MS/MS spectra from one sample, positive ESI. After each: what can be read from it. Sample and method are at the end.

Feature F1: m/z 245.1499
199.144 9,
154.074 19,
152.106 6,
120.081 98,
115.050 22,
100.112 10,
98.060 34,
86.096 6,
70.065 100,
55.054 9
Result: Ion formula C11H21N2O4+; adduct and structure open. Another ion of the same compound would help confirm this. Estimated probability 0.93. tR 434 s.
Peaks: 55.054: C4H7+ loss of C7H14N2O4 | 70.065: C4H8N+ loss of C7H13NO4 | 86.096: C5H12N+ loss of C6H9NO4 | 98.060: C5H8NO+ loss of C6H13NO3 | 100.112: C6H14N+ loss of C5H7NO4 | 115.050: C4H7N2O2+ loss of C7H14O2 | 120.081: C8H10N+ loss of C3H11NO4 | 152.106: C9H14NO+ loss of C2H7NO3 | 154.074: C7H10N2O2+• | 199.144: C10H19N2O2+ loss of CH2O2

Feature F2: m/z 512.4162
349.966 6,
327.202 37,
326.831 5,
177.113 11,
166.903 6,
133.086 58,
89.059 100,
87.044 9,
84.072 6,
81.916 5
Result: Ion C26H58NO8+, likely [M+NH4]+ of C26H54O8; structure open. Likely class: Organooxygen compounds. Estimated probability 0.95. tR 546 s.
Possible structures for C26H54O8 [M+NH4]+ (probability): Dodecylheptaglycol, CCCCCCCCCCCCOCCOCCOCCOCCOCCOCCOCCO 30% | CCCCCCCCCCC(C)OCCOCCOCCOCCOCCOCCOCCO (in silico) 5% | something else 65%
Peaks: 87.044: C4H7O2+ | 89.059: C4H9O2+ | 133.086: C6H13O3+ | 177.113: C8H17O4+ | 327.202: C14H31O8+ loss of C12H27N

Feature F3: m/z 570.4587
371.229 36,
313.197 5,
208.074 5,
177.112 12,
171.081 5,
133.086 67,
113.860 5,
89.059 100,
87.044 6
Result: Ion C29H64NO9+, likely [M+NH4]+ of C29H60O9; structure open. Estimated probability 0.95. tR 525 s.
Possible structures for C29H60O9 [M+NH4]+ (probability): CCCCCCCCCCCC(C)OCCOCCOCCOCCOCCOCCOCCOCCO 26% | CCCCCCCCCCCCCOCCOCCOCCOCCOCCOCCOCCOCCO 14% | CCCCCCCCCCC(CC)OCCOCCOCCOCCOCCOCCOCCOCCO (in silico) 4% | CCCCCCC(CCCCCC)OCCOCCOCCOCCOCCOCCOCCOCCO (in silico) 3% | something else 53%
Peaks: 87.044: C4H7O2+ | 89.059: C4H9O2+ | 133.086: C6H13O3+ | 177.112: C8H17O4+

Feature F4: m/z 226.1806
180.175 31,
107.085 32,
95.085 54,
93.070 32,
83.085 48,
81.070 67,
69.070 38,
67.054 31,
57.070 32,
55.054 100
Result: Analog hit: FA 13:1;O2 | [M+H-H2O]+ | delta -0.9840 | +HN -O. 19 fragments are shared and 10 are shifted. Ion formula C13H24NO2+. Most simply O replaced by NH (such as acid to amide), position undetermined. Treat the relationship as a lead only. tR 416 s.
Peaks: 55.054: C4H7+ loss of C9H17NO2 | 57.070: C4H9+ loss of C9H15NO2 | 67.054: C5H7+ loss of C8H17NO2 | 69.070: C5H9+ loss of C8H15NO2 | 81.070: C6H9+ loss of C7H15NO2 | 83.085: C6H11+ loss of C7H13NO2 | 93.070: C7H9+ loss of C6H15NO2 | 95.085: C7H11+ loss of C6H13NO2 | 107.085: C8H11+ loss of C5H13NO2 | 180.175: C12H22N+ loss of CH2O2

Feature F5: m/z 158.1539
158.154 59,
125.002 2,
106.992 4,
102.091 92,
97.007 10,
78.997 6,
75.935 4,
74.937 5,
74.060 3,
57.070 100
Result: Ion C9H20NO+, likely [M+H]+ of C9H19NO; structure open. Estimated probability 0.94. tR 476 s.
Peaks: 57.070: C4H9+ loss of C5H11NO | 102.091: C5H12NO+ loss of C4H8 | 158.154: precursor

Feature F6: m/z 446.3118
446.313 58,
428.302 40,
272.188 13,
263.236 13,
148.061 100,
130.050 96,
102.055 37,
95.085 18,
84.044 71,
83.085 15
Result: Ion C23H44NO7+, likely [M+H]+ of C23H43NO7; structure open. Estimated probability 0.97. tR 452 s.
Possible structures for C23H43NO7 [M+H]+ (probability): CCCCCCCCC(O)C(O)CCCCCCCC(=O)NC(CCC(=O)O)C(=O)O (in silico) 6% | O=C(O)CCC(NC(=O)CC(O)CCCCCCCCCCCCCCCO)C(=O)O (in silico) 5% | CCCCCC(OC(=O)CCC(N)C(=O)O)C(O)CCCCCCCCCCC(=O)O 5% | something else 84%
Peaks: 83.085: C6H11+ | 84.044: C4H6NO+ | 95.085: C7H11+ | 102.055: C4H8NO2+ | 130.050: C5H8NO3+ | 148.061: C5H10NO4+ | 263.236: C18H31O+ loss of C5H13NO6 | 428.302: C23H42NO6+ loss of H2O | 446.313: precursor

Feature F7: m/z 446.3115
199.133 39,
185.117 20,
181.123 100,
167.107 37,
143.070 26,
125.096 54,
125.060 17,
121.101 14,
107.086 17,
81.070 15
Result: Ion C23H44NO7+, likely [M+NH4]+ of C23H40O7; structure open. Likely class: Carboxylic acids and derivatives. Estimated probability 0.99. tR 508 s.
Peaks: 81.070: C6H9+ | 107.086: C8H11+ | 121.101: C9H13+ | 125.060: C7H9O2+ | 125.096: C8H13O+ | 143.070: C7H11O3+ | 167.107: C10H15O2+ | 181.123: C11H17O2+ | 185.117: C10H17O3+ | 199.133: C11H19O3+

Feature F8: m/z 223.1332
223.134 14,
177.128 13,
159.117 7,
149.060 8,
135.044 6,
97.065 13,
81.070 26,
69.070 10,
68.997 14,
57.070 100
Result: Ion formula C13H19O3+; adduct and structure open. Estimated probability 1.00. tR 476 s.
Peaks: 57.070: C4H9+ loss of C9H10O3 | 68.997: C3HO2+ loss of C10H18O | 69.070: C5H9+ loss of C8H10O3 | 81.070: C6H9+ loss of C7H10O3 | 97.065: C6H9O+ loss of C7H10O2 | 135.044: C8H7O2+ loss of C5H12O | 149.060: C9H9O2+ loss of C4H10O | 159.117: C12H15+ loss of CH2O2 + H2O | 177.128: C12H17O+ loss of CH2O2 | 223.134: precursor

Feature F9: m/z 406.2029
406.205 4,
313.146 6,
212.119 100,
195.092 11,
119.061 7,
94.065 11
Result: Ion formula C26H24N5+; adduct and structure open. Estimated probability 0.98. tR 486 s.
Peaks: 94.065: C6H8N+ | 119.061: C7H7N2+ | 195.092: C13H11N2+ | 212.119: C13H14N3+ loss of C13H10N2 | 406.205: precursor

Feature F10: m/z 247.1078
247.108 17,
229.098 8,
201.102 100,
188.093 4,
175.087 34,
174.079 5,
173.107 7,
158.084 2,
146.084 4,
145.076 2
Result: Ion C13H15N2O3+, likely [M+H]+ of C13H14N2O3; structure open. Estimated probability 0.98. tR 362 s.
Possible structures for C13H14N2O3 [M+H]+ (probability): Cc1nc2cccc(OC(C)C(=O)O)c2nc1C (in silico) 6% | 2-[(6-methoxyquinolin-8-yl)amino]propanoic acid, COc1cc(NC(C)C(=O)O)c2ncccc2c1 4% | something else 90%
Peaks: 173.107: C11H13N2+ loss of C2H2O3 | 175.087: C10H11N2O+ loss of C3H4O2 | 201.102: C12H13N2O+ loss of CH2O2 | 229.098: C13H13N2O2+ loss of H2O | 247.108: precursor

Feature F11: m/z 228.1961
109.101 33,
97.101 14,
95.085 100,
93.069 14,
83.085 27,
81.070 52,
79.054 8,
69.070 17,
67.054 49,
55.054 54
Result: Ion formula C13H26NO2+; adduct and structure open. Estimated probability 1.00. tR 469 s.
Peaks: 55.054: C4H7+ loss of C9H19NO2 | 67.054: C5H7+ loss of C8H19NO2 | 69.070: C5H9+ loss of C8H17NO2 | 79.054: C6H7+ loss of C7H19NO2 | 81.070: C6H9+ loss of C7H17NO2 | 83.085: C6H11+ loss of C7H15NO2 | 93.069: C7H9+ loss of C6H17NO2 | 95.085: C7H11+ loss of C6H15NO2 | 97.101: C7H13+ loss of C6H13NO2 | 109.101: C8H13+ loss of C5H13NO2

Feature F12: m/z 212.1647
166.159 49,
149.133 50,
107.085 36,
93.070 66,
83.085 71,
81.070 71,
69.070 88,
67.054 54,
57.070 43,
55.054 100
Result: Ion formula C12H22NO2+; adduct and structure open. Estimated probability 1.00. tR 372 s.
Possible structures (probability): 12-amino-12-oxododecanoic acid, NC(=O)CCCCCCCCCCC(=O)O as [M+H-H2O]+ (in silico) 6% | azacyclotridecane-2,13-dione, O=C1CCCCCCCCCCC(=O)N1 as [M+H]+ 6% | something else 88%
Peaks: 55.054: C4H7+ loss of C8H15NO2 | 57.070: C4H9+ loss of C8H13NO2 | 67.054: C5H7+ loss of C7H15NO2 | 69.070: C5H9+ loss of C7H13NO2 | 81.070: C6H9+ loss of C6H13NO2 | 83.085: C6H11+ loss of C6H11NO2 | 93.070: C7H9+ loss of C5H13NO2 | 107.085: C8H11+ loss of C4H11NO2 | 149.133: C11H17+ loss of CH5NO2 | 166.159: C11H20N+ loss of CH2O2

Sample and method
Sample origin: Amycolatopsis japonicum
Acquired on: Orbitrap ID-X
Preparation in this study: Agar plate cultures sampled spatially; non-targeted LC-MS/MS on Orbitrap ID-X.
Sample metadata: setting: agar plate
Project: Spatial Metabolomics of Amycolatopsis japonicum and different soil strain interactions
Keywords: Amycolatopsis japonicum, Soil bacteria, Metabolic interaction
